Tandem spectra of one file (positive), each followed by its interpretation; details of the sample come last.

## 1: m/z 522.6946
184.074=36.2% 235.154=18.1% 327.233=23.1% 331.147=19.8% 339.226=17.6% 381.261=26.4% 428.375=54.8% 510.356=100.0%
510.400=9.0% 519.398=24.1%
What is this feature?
No annotation. RT 147 s.

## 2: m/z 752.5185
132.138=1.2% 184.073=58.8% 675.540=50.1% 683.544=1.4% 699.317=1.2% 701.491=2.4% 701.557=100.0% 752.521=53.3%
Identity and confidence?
PC 34:5, C42H74NO8P, [M+H]+; phosphatidylcholine by its class-specific fragments. RT 317 s.
Peaks:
184.073 C5H15NO4P+
752.521 C42H75NO8P+ precursor

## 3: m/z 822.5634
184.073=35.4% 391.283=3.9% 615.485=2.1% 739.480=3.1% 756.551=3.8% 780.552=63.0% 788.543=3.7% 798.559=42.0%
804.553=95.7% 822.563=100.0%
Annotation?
[M+H]+ of PC 38:6;O, C46H80NO9P. RT 267 s.
Peaks:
184.073 C5H15NO4P+
391.283 C24H39O4+
756.551 C42H79NO8P+ loss of C4H2O
780.552 C44H79NO8P+ loss of C2H2O
804.553 C46H79NO8P+ loss of H2O
822.563 C46H81NO9P+ precursor

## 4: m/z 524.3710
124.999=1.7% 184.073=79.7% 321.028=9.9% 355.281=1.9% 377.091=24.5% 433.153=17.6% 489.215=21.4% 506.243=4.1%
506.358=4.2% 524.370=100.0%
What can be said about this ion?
The ion is C26H55NO7P+. Class: Glycerophospholipids. RT 137 s.
Peaks:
184.073 C5H15NO4P+
506.358 C26H53NO6P+ loss of H2O
524.370 C26H55NO7P+ precursor

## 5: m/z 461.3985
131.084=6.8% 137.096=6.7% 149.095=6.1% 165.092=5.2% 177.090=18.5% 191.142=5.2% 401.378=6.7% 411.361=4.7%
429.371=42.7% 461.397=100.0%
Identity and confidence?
C30H53O3+; most likely C30H52O3 as [M+H]+. No structure assigned. Class: Prenol lipids. RT 309 s.
Peaks:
131.084 C10H11+
137.096 C9H13O+
149.095 C10H13O+
191.142 C13H19O+
401.378 C28H49O+ loss of C2H4O2
411.361 C29H47O+ loss of CH6O2
429.371 C29H49O2+ loss of CH4O
461.397 C30H53O3+ precursor
Ranked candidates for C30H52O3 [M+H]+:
COC12OC(C)(CCCC(C)CCCC(C)CCCC(C)C)CCC1=C(C)C(=O)C(C)=C2C, p=0.23
COCc1c(C)c(C)c(O)c2c1OC(C)(CCCC(C)CCCC(C)CCCC(C)C)CC2, p=0.11
COCc1c(C)c2c(c(C)c1O)CCC(C)(CCCC(C)CCCC(C)CCCC(C)C)O2, p=0.06
COC1Cc2c(C)c(O)c(C)c(C)c2OC1(C)CCCC(C)CCCC(C)CCCC(C)C, p=0.06
COC(C)(CCCC(C)CCCC(C)CCCC(C)C)CCC1=C(C)C(=O)C(C)=C(C)C1=O, p=0.06
none of these, p=0.48

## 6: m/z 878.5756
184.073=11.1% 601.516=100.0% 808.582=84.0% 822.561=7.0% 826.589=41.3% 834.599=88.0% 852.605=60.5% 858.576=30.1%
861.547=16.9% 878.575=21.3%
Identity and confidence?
[M+NH4]+ of PI 36:3, C45H81O13P (rule-based lipid annotation). RT 324 s.
Peaks:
601.516 C39H69O4+
861.547 C45H82O13P+ loss of NH3
878.575 C45H85NO13P+ precursor

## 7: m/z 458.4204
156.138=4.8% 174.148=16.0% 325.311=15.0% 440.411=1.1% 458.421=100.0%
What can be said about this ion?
C27H56NO4+; most likely C27H55NO4 as [M+H]+. No structure assigned. Class: Fatty Acyls. RT 304 s.
Peaks:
156.138 C9H18NO+
174.148 C9H20NO2+
325.311 C21H41O2+
440.411 C27H54NO3+ loss of H2O
458.421 C27H56NO4+ precursor
Ranked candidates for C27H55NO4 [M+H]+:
CCCCCCCCCCCCCCCCCC(=O)OC(C)CN(CC(C)O)CC(C)O (in silico), p=0.10
none of these, p=0.90

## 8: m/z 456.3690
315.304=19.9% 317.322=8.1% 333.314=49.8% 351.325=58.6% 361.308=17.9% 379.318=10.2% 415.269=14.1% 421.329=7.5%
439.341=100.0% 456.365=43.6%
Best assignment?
C26H50NO5+; most likely C26H46O5 as [M+NH4]+. No structure assigned. RT 241 s.
Peaks:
315.304 C23H39+
333.314 C23H41O+
351.325 C23H43O2+
361.308 C24H41O2+ loss of C2H9NO3
421.329 C26H45O4+ loss of H2O + NH3
439.341 C26H47O5+ loss of NH3
456.365 C26H50NO5+ precursor
Ranked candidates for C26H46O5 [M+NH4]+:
CCCCCCCCCCCCCCCCCC=C1CC(CO)(COC(C)=O)OC1=O, p=0.46
none of these, p=0.54

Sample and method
Species: Homo sapiens
Study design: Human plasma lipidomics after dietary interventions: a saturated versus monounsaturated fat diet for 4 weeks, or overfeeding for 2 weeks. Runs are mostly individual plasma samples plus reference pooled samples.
Material: plasma
Data set: Metabolomics Workbench ST000668 - GNPS - Diet manipulation on the lipidome
